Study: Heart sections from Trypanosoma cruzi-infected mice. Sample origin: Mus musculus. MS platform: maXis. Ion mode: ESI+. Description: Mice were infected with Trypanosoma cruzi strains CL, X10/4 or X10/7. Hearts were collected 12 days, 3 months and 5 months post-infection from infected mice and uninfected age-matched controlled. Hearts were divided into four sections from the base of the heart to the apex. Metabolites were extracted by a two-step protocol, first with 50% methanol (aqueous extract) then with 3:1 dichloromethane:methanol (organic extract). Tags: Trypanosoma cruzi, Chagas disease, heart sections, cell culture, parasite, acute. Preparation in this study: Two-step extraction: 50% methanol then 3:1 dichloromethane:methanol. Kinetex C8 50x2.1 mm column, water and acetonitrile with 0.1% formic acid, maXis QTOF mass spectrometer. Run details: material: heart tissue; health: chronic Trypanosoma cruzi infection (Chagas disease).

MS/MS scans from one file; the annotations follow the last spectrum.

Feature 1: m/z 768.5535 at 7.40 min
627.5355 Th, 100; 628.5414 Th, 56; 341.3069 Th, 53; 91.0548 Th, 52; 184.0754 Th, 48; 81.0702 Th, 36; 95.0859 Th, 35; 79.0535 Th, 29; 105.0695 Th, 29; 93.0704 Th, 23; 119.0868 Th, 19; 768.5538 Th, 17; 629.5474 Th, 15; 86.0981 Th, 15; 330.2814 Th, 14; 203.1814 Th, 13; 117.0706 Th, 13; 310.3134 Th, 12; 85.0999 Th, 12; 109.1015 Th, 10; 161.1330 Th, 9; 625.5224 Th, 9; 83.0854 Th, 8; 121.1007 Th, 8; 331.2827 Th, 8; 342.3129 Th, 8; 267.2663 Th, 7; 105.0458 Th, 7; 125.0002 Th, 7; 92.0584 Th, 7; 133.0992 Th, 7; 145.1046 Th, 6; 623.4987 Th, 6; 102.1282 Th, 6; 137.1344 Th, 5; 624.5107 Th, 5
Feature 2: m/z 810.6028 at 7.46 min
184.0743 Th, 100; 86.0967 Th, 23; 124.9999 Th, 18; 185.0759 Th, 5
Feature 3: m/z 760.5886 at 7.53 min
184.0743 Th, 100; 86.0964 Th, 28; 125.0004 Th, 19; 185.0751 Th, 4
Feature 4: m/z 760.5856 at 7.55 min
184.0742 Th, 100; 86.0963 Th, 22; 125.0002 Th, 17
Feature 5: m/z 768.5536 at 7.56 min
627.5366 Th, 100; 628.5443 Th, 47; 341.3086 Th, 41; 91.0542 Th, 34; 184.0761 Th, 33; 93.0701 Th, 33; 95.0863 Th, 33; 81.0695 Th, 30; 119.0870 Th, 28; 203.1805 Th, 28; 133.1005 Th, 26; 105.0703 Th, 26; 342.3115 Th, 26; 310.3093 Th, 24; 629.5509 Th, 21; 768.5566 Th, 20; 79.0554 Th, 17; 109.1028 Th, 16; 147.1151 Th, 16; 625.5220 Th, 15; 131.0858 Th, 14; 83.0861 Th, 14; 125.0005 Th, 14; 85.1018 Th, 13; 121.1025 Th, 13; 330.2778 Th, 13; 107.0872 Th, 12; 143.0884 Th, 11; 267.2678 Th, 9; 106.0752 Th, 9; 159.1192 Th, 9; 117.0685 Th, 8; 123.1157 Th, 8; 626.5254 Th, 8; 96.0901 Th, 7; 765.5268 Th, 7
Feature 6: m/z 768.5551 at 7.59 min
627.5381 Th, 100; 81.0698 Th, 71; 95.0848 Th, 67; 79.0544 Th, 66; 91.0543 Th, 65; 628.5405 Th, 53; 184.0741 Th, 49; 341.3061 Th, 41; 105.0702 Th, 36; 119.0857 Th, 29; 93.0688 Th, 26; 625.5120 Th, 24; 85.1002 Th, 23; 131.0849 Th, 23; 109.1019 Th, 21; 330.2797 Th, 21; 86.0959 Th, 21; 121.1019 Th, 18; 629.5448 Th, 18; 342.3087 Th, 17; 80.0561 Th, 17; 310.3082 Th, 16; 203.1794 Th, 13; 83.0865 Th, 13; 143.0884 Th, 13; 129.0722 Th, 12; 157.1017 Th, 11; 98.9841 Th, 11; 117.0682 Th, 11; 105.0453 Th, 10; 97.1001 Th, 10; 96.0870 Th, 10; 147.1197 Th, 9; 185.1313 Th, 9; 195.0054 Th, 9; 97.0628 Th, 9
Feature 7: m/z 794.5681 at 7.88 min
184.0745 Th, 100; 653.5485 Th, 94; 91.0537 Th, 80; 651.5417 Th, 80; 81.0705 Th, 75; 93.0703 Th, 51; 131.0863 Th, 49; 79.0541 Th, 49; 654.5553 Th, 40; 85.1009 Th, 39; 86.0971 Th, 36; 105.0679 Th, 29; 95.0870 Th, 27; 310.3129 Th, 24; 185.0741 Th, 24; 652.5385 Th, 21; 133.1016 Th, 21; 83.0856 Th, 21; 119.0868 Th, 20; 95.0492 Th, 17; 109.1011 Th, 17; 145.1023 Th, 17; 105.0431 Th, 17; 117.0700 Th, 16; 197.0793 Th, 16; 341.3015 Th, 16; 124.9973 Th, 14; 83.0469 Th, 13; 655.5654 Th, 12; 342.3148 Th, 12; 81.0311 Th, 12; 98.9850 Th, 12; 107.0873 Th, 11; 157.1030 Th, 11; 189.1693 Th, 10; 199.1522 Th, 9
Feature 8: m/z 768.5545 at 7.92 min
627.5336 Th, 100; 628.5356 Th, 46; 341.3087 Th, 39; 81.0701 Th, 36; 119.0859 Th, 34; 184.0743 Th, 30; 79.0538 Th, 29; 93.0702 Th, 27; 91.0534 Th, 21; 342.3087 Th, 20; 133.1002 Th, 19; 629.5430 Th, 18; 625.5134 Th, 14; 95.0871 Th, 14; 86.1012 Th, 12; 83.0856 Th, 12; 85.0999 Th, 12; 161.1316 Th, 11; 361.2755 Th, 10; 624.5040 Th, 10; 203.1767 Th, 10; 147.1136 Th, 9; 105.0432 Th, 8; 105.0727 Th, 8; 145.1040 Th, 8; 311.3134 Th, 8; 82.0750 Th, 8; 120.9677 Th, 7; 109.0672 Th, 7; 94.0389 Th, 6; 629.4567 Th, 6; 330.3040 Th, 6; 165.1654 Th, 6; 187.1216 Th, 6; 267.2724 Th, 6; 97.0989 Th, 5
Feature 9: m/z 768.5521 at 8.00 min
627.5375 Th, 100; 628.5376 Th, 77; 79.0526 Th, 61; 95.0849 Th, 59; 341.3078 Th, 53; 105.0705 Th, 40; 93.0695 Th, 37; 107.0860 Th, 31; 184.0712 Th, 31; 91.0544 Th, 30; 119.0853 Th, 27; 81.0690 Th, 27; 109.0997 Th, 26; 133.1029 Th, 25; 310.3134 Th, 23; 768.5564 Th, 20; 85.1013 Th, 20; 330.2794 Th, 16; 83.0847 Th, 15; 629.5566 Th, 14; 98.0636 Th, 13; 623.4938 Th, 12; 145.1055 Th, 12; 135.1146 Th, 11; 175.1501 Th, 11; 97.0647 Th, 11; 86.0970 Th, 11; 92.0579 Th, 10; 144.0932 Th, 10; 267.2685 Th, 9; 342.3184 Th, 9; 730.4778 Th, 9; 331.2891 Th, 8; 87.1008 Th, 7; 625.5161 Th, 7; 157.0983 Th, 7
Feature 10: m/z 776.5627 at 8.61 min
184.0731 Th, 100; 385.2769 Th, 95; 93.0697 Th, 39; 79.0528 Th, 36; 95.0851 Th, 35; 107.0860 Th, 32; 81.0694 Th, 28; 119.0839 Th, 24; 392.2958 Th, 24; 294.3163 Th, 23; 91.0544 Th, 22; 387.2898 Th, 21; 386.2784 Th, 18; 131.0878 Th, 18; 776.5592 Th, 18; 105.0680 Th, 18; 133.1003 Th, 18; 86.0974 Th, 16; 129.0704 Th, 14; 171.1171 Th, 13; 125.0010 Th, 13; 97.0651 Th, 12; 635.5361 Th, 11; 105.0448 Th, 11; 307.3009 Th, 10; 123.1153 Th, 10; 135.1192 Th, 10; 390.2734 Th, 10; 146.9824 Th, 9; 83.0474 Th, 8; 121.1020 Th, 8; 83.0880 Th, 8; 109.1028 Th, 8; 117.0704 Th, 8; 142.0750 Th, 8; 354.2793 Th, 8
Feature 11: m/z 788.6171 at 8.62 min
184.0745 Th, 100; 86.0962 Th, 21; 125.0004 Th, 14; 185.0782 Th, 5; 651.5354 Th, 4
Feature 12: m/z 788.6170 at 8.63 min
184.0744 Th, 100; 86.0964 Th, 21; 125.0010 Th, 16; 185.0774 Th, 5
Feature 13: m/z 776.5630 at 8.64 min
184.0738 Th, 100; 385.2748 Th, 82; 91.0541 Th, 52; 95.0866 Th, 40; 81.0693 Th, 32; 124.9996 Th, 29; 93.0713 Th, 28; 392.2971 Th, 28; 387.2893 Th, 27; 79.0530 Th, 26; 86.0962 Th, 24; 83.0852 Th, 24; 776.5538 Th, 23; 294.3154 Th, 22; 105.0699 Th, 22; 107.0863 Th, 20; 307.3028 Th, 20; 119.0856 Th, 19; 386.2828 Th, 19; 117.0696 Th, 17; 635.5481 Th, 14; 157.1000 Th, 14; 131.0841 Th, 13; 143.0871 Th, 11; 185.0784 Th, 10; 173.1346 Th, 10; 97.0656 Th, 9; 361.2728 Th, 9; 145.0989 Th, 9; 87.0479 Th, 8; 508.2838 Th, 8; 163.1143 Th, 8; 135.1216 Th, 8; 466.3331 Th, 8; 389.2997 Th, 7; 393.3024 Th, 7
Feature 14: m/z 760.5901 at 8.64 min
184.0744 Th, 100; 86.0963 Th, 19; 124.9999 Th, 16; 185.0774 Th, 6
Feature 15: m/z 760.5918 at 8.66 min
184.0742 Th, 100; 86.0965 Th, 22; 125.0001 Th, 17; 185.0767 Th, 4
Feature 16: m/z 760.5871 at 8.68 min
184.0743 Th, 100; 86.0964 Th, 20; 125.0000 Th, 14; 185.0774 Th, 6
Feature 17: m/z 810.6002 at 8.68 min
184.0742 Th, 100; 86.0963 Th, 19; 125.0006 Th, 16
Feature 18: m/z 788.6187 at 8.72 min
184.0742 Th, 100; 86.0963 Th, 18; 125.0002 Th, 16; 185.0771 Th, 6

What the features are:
1 (768.5535): The ion is C43H79NO8P+. Likely class: Glycerophospholipids.
Peak assignments: 768.5538 C43H79NO8P+ (precursor); 628.5414 C37H75NO4P+ (C6H4O4 lost); 627.5355 C41H71O4+ (C2H8NO4P lost); 624.5107 C37H71NO4P+ (C6H8O4 lost); 341.3069 C21H41O3+; 331.2827 C19H39O4+; 330.2814 C22H36NO+; 310.3134 C20H40NO+; 267.2663 C18H35O+; 203.1814 C15H23+; 161.1330 C12H17+; 137.1344 C10H17+; 121.1007 C9H13+; 119.0868 C9H11+; 117.0706 C9H9+; 109.1015 C8H13+; 105.0695 C8H9+; 102.1282 C6H16N+; 95.0859 C7H11+; 93.0704 C7H9+; 91.0548 C7H7+; 86.0981 C5H12N+; 85.0999 C6H13+; 83.0854 C6H11+; 81.0702 C6H9+; 79.0535 C6H7+
2 (810.6028): PC 38:4, C46H84NO8P, [M+H]+; phosphatidylcholine by its class-specific fragments. Only the total of carbons and double bonds is known.
Peak assignments: 86.0967 C5H12N+
3 (760.5886): [M+H]+ of PC 34:1, C42H82NO8P (rule-based lipid annotation). Only the total of carbons and double bonds is known.
Peak assignments: 86.0964 C5H12N+
4 (760.5856): Fragments are those of a phosphatidylcholine. Mass fits PC 34:1, C42H82NO8P, as [M+H]+.
Peak assignments: 86.0963 C5H12N+
5 (768.5536): The ion is C43H79NO8P+. Likely class: Glycerophospholipids.
Peak assignments: 768.5566 C43H79NO8P+ (precursor); 629.5509 C41H73O4+ (C2H6NO4P lost); 628.5443 C37H75NO4P+ (C6H4O4 lost); 627.5366 C41H71O4+ (C2H8NO4P lost); 330.2778 C22H36NO+; 310.3093 C20H40NO+; 267.2678 C18H35O+; 203.1805 C15H23+; 147.1151 C11H15+; 133.1005 C10H13+; 131.0858 C10H11+; 123.1157 C9H15+; 121.1025 C9H13+; 119.0870 C9H11+; 117.0685 C9H9+; 109.1028 C8H13+; 107.0872 C8H11+; 105.0703 C8H9+; 95.0863 C7H11+; 93.0701 C7H9+; 91.0542 C7H7+; 85.1018 C6H13+; 83.0861 C6H11+; 81.0695 C6H9+; 79.0554 C6H7+
6 (768.5551): The ion is C43H79NO8P+. Likely class: Glycerophospholipids.
Peak assignments: 628.5405 C37H75NO4P+ (C6H4O4 lost); 627.5381 C41H71O4+ (C2H8NO4P lost); 341.3061 C21H41O3+; 330.2797 C22H36NO+; 310.3082 C20H40NO+; 203.1794 C15H23+; 195.0054 C5H8O6P+; 185.1313 C14H17+; 157.1017 C12H13+; 131.0849 C10H11+; 121.1019 C9H13+; 119.0857 C9H11+; 117.0682 C9H9+; 109.1019 C8H13+; 105.0702 C8H9+; 98.9841 H4O4P+; 97.1001 C7H13+; 95.0848 C7H11+; 93.0688 C7H9+; 91.0543 C7H7+; 86.0959 C5H12N+; 85.1002 C6H13+; 83.0865 C6H11+; 81.0698 C6H9+; 79.0544 C6H7+
7 (794.5681): The ion is C45H81NO8P+. Likely class: Glycerophospholipids.
Peak assignments: 654.5553 C39H77NO4P+ (C6H4O4 lost); 342.3148 C24H40N+; 341.3015 C21H41O3+; 310.3129 C20H40NO+; 197.0793 C10H13O4+; 157.1030 C12H13+; 145.1023 C11H13+; 133.1016 C10H13+; 131.0863 C10H11+; 119.0868 C9H11+; 117.0700 C9H9+; 109.1011 C8H13+; 107.0873 C8H11+; 98.9850 H4O4P+; 95.0870 C7H11+; 95.0492 C6H7O+; 93.0703 C7H9+; 91.0537 C7H7+; 86.0971 C5H12N+; 85.1009 C6H13+; 83.0856 C6H11+; 81.0705 C6H9+; 79.0541 C6H7+
8 (768.5545): The ion is C43H79NO8P+. Likely class: Glycerophospholipids.
Peak assignments: 629.4567 C35H66O7P+ (C8H13NO lost); 627.5336 C41H71O4+ (C2H8NO4P lost); 361.2755 C23H37O3+; 165.1654 C12H21+; 161.1316 C12H17+; 133.1002 C10H13+; 120.9677 C2H2O4P+; 119.0859 C9H11+; 95.0871 C7H11+; 93.0702 C7H9+; 91.0534 C7H7+; 85.0999 C6H13+; 83.0856 C6H11+; 81.0701 C6H9+; 79.0538 C6H7+
9 (768.5521): The ion is C43H79NO8P+. Likely class: Glycerophospholipids.
Peak assignments: 768.5564 C43H79NO8P+ (precursor); 627.5375 C41H71O4+ (C2H8NO4P lost); 342.3184 C24H40N+; 341.3078 C21H41O3+; 330.2794 C22H36NO+; 310.3134 C20H40NO+; 267.2685 C18H35O+; 175.1501 C13H19+; 133.1029 C10H13+; 119.0853 C9H11+; 109.0997 C8H13+; 107.0860 C8H11+; 105.0705 C8H9+; 97.0647 C6H9O+; 95.0849 C7H11+; 93.0695 C7H9+; 91.0544 C7H7+; 86.0970 C5H12N+; 85.1013 C6H13+; 83.0847 C6H11+; 81.0690 C6H9+; 79.0526 C6H7+
10 (776.5627): The ion is C45H79NO7P+.
Peak assignments: 776.5592 C45H79NO7P+ (precursor); 390.2734 C20H41NO4P+; 387.2898 C25H39O3+; 307.3009 C21H39O+; 294.3163 C20H40N+; 171.1171 C13H15+; 133.1003 C10H13+; 129.0704 C10H9+; 123.1153 C9H15+; 121.1020 C9H13+; 119.0839 C9H11+; 117.0704 C9H9+; 109.1028 C8H13+; 107.0860 C8H11+; 97.0651 C6H9O+; 95.0851 C7H11+; 93.0697 C7H9+; 91.0544 C7H7+; 86.0974 C5H12N+; 83.0474 C5H7O+; 81.0694 C6H9+; 79.0528 C6H7+
11 (788.6171): phosphatidylcholine; PC 36:1; C44H86NO8P; [M+H]+. Only the total of carbons and double bonds is known.
Peak assignments: 86.0962 C5H12N+
12 (788.6170): Lipid: PC 36:1 (C44H86NO8P, [M+H]+). Sum composition; the individual chains are not resolved.
Peak assignments: 86.0964 C5H12N+
13 (776.5630): The ion is C45H79NO7P+. Likely class: Glycerophospholipids.
Peak assignments: 776.5538 C45H79NO7P+ (precursor); 508.2838 C27H43NO6P+; 387.2893 C25H39O3+; 361.2728 C23H37O3+; 307.3028 C21H39O+; 294.3154 C20H40N+; 173.1346 C13H17+; 157.1000 C12H13+; 143.0871 C11H11+; 131.0841 C10H11+; 119.0856 C9H11+; 117.0696 C9H9+; 107.0863 C8H11+; 105.0699 C8H9+; 97.0656 C6H9O+; 95.0866 C7H11+; 93.0713 C7H9+; 91.0541 C7H7+; 86.0962 C5H12N+; 83.0852 C6H11+; 81.0693 C6H9+; 79.0530 C6H7+
14 (760.5901): phosphatidylcholine; PC 34:1; C42H82NO8P; [M+H]+.
Peak assignments: 86.0963 C5H12N+
15 (760.5918): Likely formula C42H82NO8P ([M+H]+, ion C42H83NO8P+). Likely class: Glycerophospholipids.
Peak assignments: 86.0965 C5H12N+
16 (760.5871): Fragments are those of a phosphatidylcholine. Mass fits PC 34:1, C42H82NO8P, as [M+H]+.
Peak assignments: 86.0964 C5H12N+
17 (810.6002): Lipid: PC 38:4 (C46H84NO8P, [M+H]+). Only the total of carbons and double bonds is known.
Peak assignments: 86.0963 C5H12N+
18 (788.6187): [M+H]+ of PC 36:1, C44H86NO8P (rule-based lipid annotation).
Peak assignments: 86.0963 C5H12N+
